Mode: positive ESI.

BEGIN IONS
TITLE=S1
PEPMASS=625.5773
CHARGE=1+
339.2889 10 C21H39O3+
340.2935 11
341.3051 25 C21H41O3+
607.5648 100 C39H75O4+ (H2O lost)
END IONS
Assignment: Best ion formula, uncertain: C39H77O5+. tR 8.9 min.

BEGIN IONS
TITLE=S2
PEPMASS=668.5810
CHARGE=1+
264.2665 3
341.3037 5 C21H41O3+
342.3090 10
343.3101 5
365.3015 3
366.3068 3
367.3091 3
369.3008 21 C22H41O4+
383.3159 4 C23H43O4+
395.3145 44 C24H43O4+
397.3314 17 C24H45O4+
409.3310 9 C25H45O4+
423.3470 7 C26H47O4+
549.4881 27 C35H65O4+
563.4987 16
577.5181 12 C37H69O4+ (C3H9NO2 lost)
620.6234 3
632.6262 5
633.5731 19 C40H75NO4+•
650.6390 35
666.5023 3
668.5855 100 C40H78NO6+ precursor
END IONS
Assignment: Composition C40H78NO6+; not identified further. Likely class: Glycerolipids. (p = 0.94). tR 8.7 min.

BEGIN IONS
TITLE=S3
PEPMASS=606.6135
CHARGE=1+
266.2836 31 C18H36N+
284.2942 4 C18H38NO+
340.3572 12 C22H46NO+
588.6075 34 C40H78NO+ (H2O lost)
606.6167 100 C40H80NO2+ precursor
END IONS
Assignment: Composition C40H80NO2+; not identified further. Likely class: Sphingolipids. (p = 1.00). tR 8.7 min.
Ranked candidates for C40H79NO2 [M+H]+: 0.43 N-[(E,2S,3R)-3-hydroxyoctadec-4-en-2-yl]docosanamide, CCCCCCCCCCCCCC=CC(O)C(C)NC(=O)CCCCCCCCCCCCCCCCCCCCC; 0.03 CCCCCCCCCCCCCC=CC(O)CCNC(=O)CCCCCCCCCCCCCCCCCCCCC (in silico); 0.03 CCCCCCCCCCCCCC=CCC(CO)NC(=O)CCCCCCCCCCCCCCCCCCCCC (in silico); 0.51 none of these

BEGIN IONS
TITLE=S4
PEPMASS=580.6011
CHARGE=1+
71.0888 2
239.2365 2 C16H31O+
267.2709 2
268.2986 38 C18H38N+
286.3115 6 C18H40NO+
312.3260 13 C20H42NO+
562.5900 37 C38H76NO+ (H2O lost)
578.7439 2
580.5981 100 C38H78NO2+ precursor
END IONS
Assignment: Ion C38H78NO2+, likely [M+H]+ of C38H77NO2; structure open. (p = 0.98). tR 8.6 min.
Ranked candidates for C38H77NO2 [M+H]+: 0.29 N-[(2S,3R)-3-hydroxyoctadecan-2-yl]icosanamide, CCCCCCCCCCCCCCCCCCCC(=O)NC(C)C(O)CCCCCCCCCCCCCCC; 0.10 N-(1-hydroxyoctadecan-2-yl)icosanamide, CCCCCCCCCCCCCCCCCCCC(=O)NC(CO)CCCCCCCCCCCCCCCC; 0.61 none of these

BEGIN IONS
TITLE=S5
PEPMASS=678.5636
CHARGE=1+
263.2364 4 C18H31O+
379.2841 9 C23H39O4+
381.2998 45 C23H41O4+
407.3159 60 C25H43O4+
409.3340 2
573.4871 56 C37H65O4+
601.5202 5 C39H69O4+ (C2H7NO2 lost)
661.5386 9 C41H73O6+ (NH3 lost)
678.5662 100 C41H76NO6+ precursor
END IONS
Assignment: Ion C41H76NO6+, likely [M+NH4]+ of C41H72O6; structure open. Likely class: Glycerolipids. (p = 0.99). tR 8.2 min.

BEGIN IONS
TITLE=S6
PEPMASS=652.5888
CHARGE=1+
264.2691 13 C18H34N+
265.2724 20
266.2748 7
327.2903 3
337.2755 11 C21H37O3+
339.2902 26 C21H39O3+
341.3053 14 C21H41O3+
351.2887 11 C22H39O3+
353.3065 29 C22H41O3+
355.3210 11 C22H43O3+
365.3018 7
616.6249 12
617.5500 100 C40H73O4+ (H2O + NH3 lost)
634.6378 85
635.5637 8 C40H75O5+ (NH3 lost)
652.5950 53 C40H78NO5+ precursor
END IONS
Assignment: diacylglycerol; DG 37:2; C40H74O5; [M+NH4]+. tR 8.4 min.

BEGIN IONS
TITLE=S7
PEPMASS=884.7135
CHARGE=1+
184.0733 3
311.2584 2 C19H35O3+
337.2743 1
339.2894 14 C21H39O3+
423.3832 17 C27H51O3+
425.4001 2 C27H53O3+
451.4160 3 C29H55O3+
686.6752 1
687.6270 40 C45H83O4+
699.6290 1
704.6796 3
705.6375 12 C45H85O5+
808.7065 3 C49H94NO7+ (C2H4O3 lost)
824.5836 22
825.5615 2
826.6919 1
849.6871 1
866.7322 13
867.6989 2
878.7096 2
884.7080 100
END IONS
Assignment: monogalactosyldiacylglycerol; MGDG 18:1_24:1; C51H94O10; [M+NH4]+. tR 8.7 min.

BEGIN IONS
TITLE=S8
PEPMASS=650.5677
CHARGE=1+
252.2684 3
253.2717 5
264.2675 18 C18H34N+
265.2734 22
266.2758 11
275.2365 7 C19H31O+
282.2780 6 C18H36NO+
327.2873 8
341.3047 44 C21H41O3+
349.2754 8 C22H37O3+
368.3874 3
615.5344 13 C40H71O4+ (H2O + NH3 lost)
620.6259 10
632.6302 100
633.5455 8 C40H73O5+ (NH3 lost)
650.5659 18 C40H76NO5+ precursor
END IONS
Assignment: DG 18:0_19:3, C40H72O5, [M+NH4]+; diacylglycerol by its class-specific fragments. Chain lengths come from the fragments; sn-positions and double-bond positions are open. tR 8.2 min.

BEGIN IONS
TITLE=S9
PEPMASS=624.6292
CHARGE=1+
266.2833 5 C18H36N+
284.2925 11
302.3062 3 C18H40NO2+
340.3580 7 C22H46NO+
588.6034 5
606.6154 87 C40H80NO2+ (H2O lost)
624.6257 100 C40H82NO3+ precursor
END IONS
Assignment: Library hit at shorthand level: Cer 40:0;O2 | C40H81NO3 | [M+H]+. Sum composition; the individual chains are not resolved. Belongs to ceramide. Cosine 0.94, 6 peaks. tR 8.2 min.

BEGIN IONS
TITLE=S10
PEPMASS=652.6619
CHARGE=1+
266.2840 5 C18H36N+
284.2948 12 C18H38NO+
368.3865 8
616.6387 6 C42H82NO+ (2 H2O lost)
634.6481 100 C42H84NO2+ (H2O lost)
652.6585 97 C42H86NO3+ precursor
END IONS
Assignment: Lipid Cer 42:0;O2 (C42H85NO3, [M+H]+), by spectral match. (ceramide). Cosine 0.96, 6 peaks. tR 8.6 min.

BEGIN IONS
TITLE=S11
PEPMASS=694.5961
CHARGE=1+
263.2360 2
395.3155 21 C24H43O4+
397.3305 27 C24H45O4+
407.3153 3 C25H43O4+
409.3308 5 C25H45O4+
421.3307 36 C26H45O4+
423.3456 12 C26H47O4+
575.5009 50 C37H67O4+
579.5311 8
589.5178 9 C38H69O4+
603.5329 5 C39H71O4+ (C3H9NO2 lost)
659.5849 2
676.6545 3
677.5734 2 C42H77O6+ (NH3 lost)
694.5960 100 C42H80NO6+ precursor
END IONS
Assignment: Ion C42H80NO6+, likely [M+NH4]+ of C42H76O6; structure open. Likely class: Glycerolipids. (p = 0.97). tR 8.8 min.

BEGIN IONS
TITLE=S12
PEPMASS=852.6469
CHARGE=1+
425.3979 8 C27H53O3+
672.6624 3
711.6275 85 C47H83O4+
834.7212 7
844.6725 12
852.6491 100 C49H91NO8P+ precursor
END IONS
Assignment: Level 3: PE 44:4 | C49H90NO8P | [M+H]+. tR 8.7 min.

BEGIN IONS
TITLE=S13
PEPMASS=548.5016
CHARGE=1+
107.0499 22 C7H7O+
149.0600 58 C9H9O2+
163.1111 10 C11H15O+
167.0704 30 C9H11O3+
205.1224 4 C13H17O2+
219.1741 5 C15H23O+
419.3524 100 C27H47O3+
475.4149 98 C31H55O3+ (C4H11N lost)
531.4776 16 C35H63O3+ (NH3 lost)
548.5046 57 C35H66NO3+ precursor
END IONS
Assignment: Composition C35H66NO3+; not identified further. Likely class: Fatty Acyls. (p = 1.00). tR 8.2 min.

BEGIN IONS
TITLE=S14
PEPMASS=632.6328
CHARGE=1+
252.2680 6 C17H34N+
264.2688 58 C18H34N+
282.2792 11 C18H36NO+
368.3883 2
602.6207 3 C41H80NO+ (CH2O lost)
614.6221 13 C42H80NO+ (H2O lost)
632.6320 100 C42H82NO2+ precursor
END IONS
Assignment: Composition C42H82NO2+; not identified further. Likely class: Sphingolipids. (p = 1.00). tR 8.4 min.

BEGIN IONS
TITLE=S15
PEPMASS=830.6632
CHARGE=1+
184.0730 25 C5H15NO4P+
264.2686 3 C18H34N+
265.2714 2
615.6237 3
632.6296 5
633.6351 11 C46H81+
650.6413 30
651.6432 2
668.6520 49
795.6868 31
812.6865 4
813.6975 16
830.6599 100 C47H93NO8P+ precursor
END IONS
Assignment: PC 39:1, C47H92NO8P, [M+H]+; phosphatidylcholine by its class-specific fragments. Only the total of carbons and double bonds is known. tR 8.4 min.

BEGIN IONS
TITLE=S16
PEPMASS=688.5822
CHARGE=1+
201.1617 3
213.1651 2
215.1798 3
269.2253 2
287.2382 3 C20H31O+
295.2441 4 C22H31+
313.2530 12 C22H33O+
341.3047 49 C21H41O3+
361.2728 2
367.3200 17 C23H43O3+
387.2886 36 C25H39O3+
511.4093 2
653.5536 28 C43H73O4+ (H2O + NH3 lost)
671.5596 66 C43H75O5+ (NH3 lost)
688.5857 100 C43H78NO5+ precursor
END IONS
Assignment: Ion C43H78NO5+, likely [M+NH4]+ of C43H74O5; structure open. Likely class: Glycerolipids. (p = 0.99). tR 8.2 min.

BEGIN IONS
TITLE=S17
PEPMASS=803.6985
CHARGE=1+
184.0732 30 C5H15NO4P+
185.0750 2
662.6129 12
803.6865 100
END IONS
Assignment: sphingomyelin; SM 41:0;O2; C46H95N2O6P; [M+H]+. tR 8.4 min.

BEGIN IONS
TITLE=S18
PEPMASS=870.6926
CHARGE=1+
125.0000 2 C2H6O4P+
184.0736 22 C5H15NO4P+
184.9633 1
606.4479 1 C32H65NO7P+
708.6879 1 C45H90NO4+
867.8979 5
870.6888 100 C50H97NO8P+ precursor
END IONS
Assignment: PC 42:2, C50H96NO8P, [M+H]+; phosphatidylcholine by its class-specific fragments. Only the total of carbons and double bonds is known. tR 8.7 min.

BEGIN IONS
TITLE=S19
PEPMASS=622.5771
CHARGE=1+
252.2674 3
264.2676 34 C18H34N+
266.2826 8
282.2782 5 C18H36NO+
339.2888 100 C21H39O3+
586.5903 7
604.6008 65
END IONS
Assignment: Composition C39H76NO4+; not identified further. Likely class: Glycerolipids. (p = 0.98). tR 8.5 min.

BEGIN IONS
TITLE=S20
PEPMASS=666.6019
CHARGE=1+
291.2689 3
337.2720 5 C21H37O3+
339.2895 11 C21H39O3+
341.3050 47 C21H41O3+
365.3057 47 C23H41O3+
367.3210 10 C23H43O3+
369.3352 5 C23H45O3+
631.5643 100 C41H75O4+ (H2O + NH3 lost)
649.5730 8
666.6044 43 C41H80NO5+ precursor
END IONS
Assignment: diacylglycerol; DG 18:0_20:2; C41H76O5; [M+NH4]+. Double-bond positions are not determined. tR 8.6 min.

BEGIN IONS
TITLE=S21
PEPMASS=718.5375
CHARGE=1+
184.0745 21 C5H15NO4P+
265.2518 4 C18H33O+
282.2797 62 C18H36NO+
283.2850 6
308.2955 15 C20H38NO+
313.2726 8 C19H37O3+
324.2708 4 C23H34N+
339.2885 69 C21H39O3+
341.3028 8
342.3046 4
343.3125 6
365.3106 5
396.3551 8
423.3296 5
577.5153 100
599.4947 7
603.5339 50
683.5611 6
683.6029 10
700.5244 5 C39H75NO7P+ (H2O lost)
701.4933 5
701.5869 13
END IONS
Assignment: Composition C39H77NO8P+; not identified further. Likely class: Glycerophospholipids. (p = 0.97). tR 8.6 min.

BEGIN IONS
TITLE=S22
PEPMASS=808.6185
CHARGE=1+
307.3009 2
389.3045 6 C25H41O3+
392.2922 20 C20H43NO4P+
417.3361 50 C27H45O3+
420.3232 3 C22H47NO4P+
540.3459 4 C29H51NO6P+
667.6008 18 C45H79O3+
790.6184 3 C47H85NO6P+ (H2O lost)
808.6205 100 C47H87NO7P+ precursor
END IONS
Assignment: Ion C47H87NO7P+, likely [M+H]+ of C47H86NO7P; structure open. Likely class: Glycerophospholipids. (p = 0.99). tR 8.2 min.

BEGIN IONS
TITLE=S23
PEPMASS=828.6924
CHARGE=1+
184.0729 7
247.2414 3
252.2675 9 C17H34N+
264.2669 21
282.2785 8 C18H36NO+
366.3726 4
384.3824 10 C24H50NO2+
618.6136 26 C45H78+•
630.6121 65 C46H78+•
632.6307 23 C46H80+•
648.6226 100 C46H80O+•
666.6361 18 C42H84NO4+
808.0830 5
810.6740 93
811.8765 5
812.3001 6
812.5439 10
812.7655 6
812.9781 6
828.6865 26 C48H94NO9+ precursor
END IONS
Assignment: Ion C48H94NO9+, likely [M+H]+ of C48H93NO9; structure open. Likely class: Sphingolipids. (p = 0.98). tR 8.2 min.

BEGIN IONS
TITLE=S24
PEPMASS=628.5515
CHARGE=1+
239.2385 4 C16H31O+
355.2850 79 C21H39O4+
383.3174 39 C23H43O4+
523.4706 52 C33H63O4+
551.4993 13
593.5513 3
628.5477 100 C37H74NO6+ precursor
END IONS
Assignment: Ion C37H74NO6+, likely [M+NH4]+ of C37H70O6; structure open. Likely class: Glycerolipids. (p = 1.00). tR 8.4 min.

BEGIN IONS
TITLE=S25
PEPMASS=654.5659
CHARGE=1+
339.2895 2
355.2831 20 C21H39O4+
381.2992 66 C23H41O4+
383.3148 43 C23H43O4+
409.3312 19 C25H45O4+
549.4872 62 C35H65O4+
577.5189 8 C37H69O4+ (C2H7NO2 lost)
605.5552 3
636.6468 6
654.5649 100 C39H76NO6+ precursor
END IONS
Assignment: Ion C39H76NO6+, likely [M+NH4]+ of C39H72O6; structure open. Likely class: Glycerolipids. (p = 0.99). tR 8.5 min.

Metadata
Sample origin: Mus musculus
Study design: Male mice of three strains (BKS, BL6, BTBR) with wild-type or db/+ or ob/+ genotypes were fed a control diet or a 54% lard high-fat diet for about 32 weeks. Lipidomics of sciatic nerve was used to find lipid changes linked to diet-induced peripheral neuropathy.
Strain: BKS (C57BLKS/J)
Method: QTOF positive mode
Genotype: wild type
Treatment: control diet
Time: 36 weeks of age
Material: sciatic nerve
Title: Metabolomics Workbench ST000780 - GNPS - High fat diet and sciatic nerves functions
